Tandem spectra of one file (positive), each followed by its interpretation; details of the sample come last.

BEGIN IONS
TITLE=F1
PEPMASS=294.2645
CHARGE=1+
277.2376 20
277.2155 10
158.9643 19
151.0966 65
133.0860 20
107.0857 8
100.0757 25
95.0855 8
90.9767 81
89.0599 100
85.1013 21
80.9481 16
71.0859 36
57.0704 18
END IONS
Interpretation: Ion formula C15H36NO4+; adduct and structure open. Likely class: Organooxygen compounds. Confidence 0.96. Retention 4.9 min.
Peak formulas, by exact mass: m/z 57.0704 C4H9+; m/z 71.0859 C5H11+; m/z 85.1013 C6H13+; m/z 95.0855 C7H11+; m/z 107.0857 C8H11+; m/z 151.0966 C6H15O4+; m/z 277.2376 C15H33O4+ (NH3 lost)

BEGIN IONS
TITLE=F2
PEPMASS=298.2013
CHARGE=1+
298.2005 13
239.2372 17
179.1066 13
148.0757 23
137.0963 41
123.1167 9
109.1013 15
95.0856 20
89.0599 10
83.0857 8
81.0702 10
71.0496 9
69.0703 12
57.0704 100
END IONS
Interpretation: Ion formula C16H28NO4+; adduct and structure open. Confidence 1.00. Retention 4.7 min.
Peak formulas, by exact mass: m/z 57.0704 C4H9+; m/z 69.0703 C5H9+; m/z 71.0496 C4H7O+; m/z 81.0702 C6H9+; m/z 83.0857 C6H11+; m/z 95.0856 C7H11+; m/z 109.1013 C8H13+; m/z 123.1167 C9H15+; m/z 137.0963 C9H13O+; m/z 179.1066 C11H15O2+; m/z 298.2005 C16H28NO4+ (precursor)

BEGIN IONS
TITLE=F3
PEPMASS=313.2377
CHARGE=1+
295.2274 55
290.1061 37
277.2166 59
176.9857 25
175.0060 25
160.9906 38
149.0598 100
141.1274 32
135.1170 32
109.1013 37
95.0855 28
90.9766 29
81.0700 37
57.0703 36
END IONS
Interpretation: Ion formula C18H33O4+; adduct and structure open. Confidence 0.99. Retention 4.9 min.
Peak formulas, by exact mass: m/z 57.0703 C4H9+; m/z 81.0700 C6H9+; m/z 95.0855 C7H11+; m/z 109.1013 C8H13+; m/z 135.1170 C10H15+; m/z 141.1274 C9H17O+; m/z 149.0598 C9H9O2+; m/z 277.2166 C18H29O2+ (2 H2O lost); m/z 295.2274 C18H31O3+ (H2O lost)

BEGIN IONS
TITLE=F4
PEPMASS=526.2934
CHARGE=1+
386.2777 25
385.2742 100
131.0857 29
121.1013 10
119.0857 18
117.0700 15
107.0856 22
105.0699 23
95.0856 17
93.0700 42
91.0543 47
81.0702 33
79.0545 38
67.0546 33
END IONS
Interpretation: lysophosphatidylethanolamine; LPE 22:6; C27H44NO7P; [M+H]+. Retention 4.8 min.
Peak formulas, by exact mass: m/z 67.0546 C5H7+; m/z 79.0545 C6H7+; m/z 81.0702 C6H9+; m/z 91.0543 C7H7+; m/z 93.0700 C7H9+; m/z 95.0856 C7H11+; m/z 105.0699 C8H9+; m/z 107.0856 C8H11+; m/z 117.0700 C9H9+; m/z 119.0857 C9H11+; m/z 121.1013 C9H13+; m/z 131.0857 C10H11+; m/z 385.2742 C25H37O3+

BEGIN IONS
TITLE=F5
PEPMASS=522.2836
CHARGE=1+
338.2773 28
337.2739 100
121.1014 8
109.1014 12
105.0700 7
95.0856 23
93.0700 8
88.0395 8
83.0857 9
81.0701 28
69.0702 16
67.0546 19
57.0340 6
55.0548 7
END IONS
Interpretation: Ion formula C24H45NO9P+; adduct and structure open. Likely class: Glycerophospholipids. Confidence 0.99. Retention 4.7 min.
Peak formulas, by exact mass: m/z 55.0548 C4H7+; m/z 57.0340 C3H5O+; m/z 67.0546 C5H7+; m/z 69.0702 C5H9+; m/z 81.0701 C6H9+; m/z 83.0857 C6H11+; m/z 88.0395 C3H6NO2+; m/z 93.0700 C7H9+; m/z 95.0856 C7H11+; m/z 105.0700 C8H9+; m/z 109.1014 C8H13+; m/z 121.1014 C9H13+; m/z 337.2739 C21H37O3+

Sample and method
Organism: Homo sapiens
Acquired on: Q Exactive
Material: human milk
Accession: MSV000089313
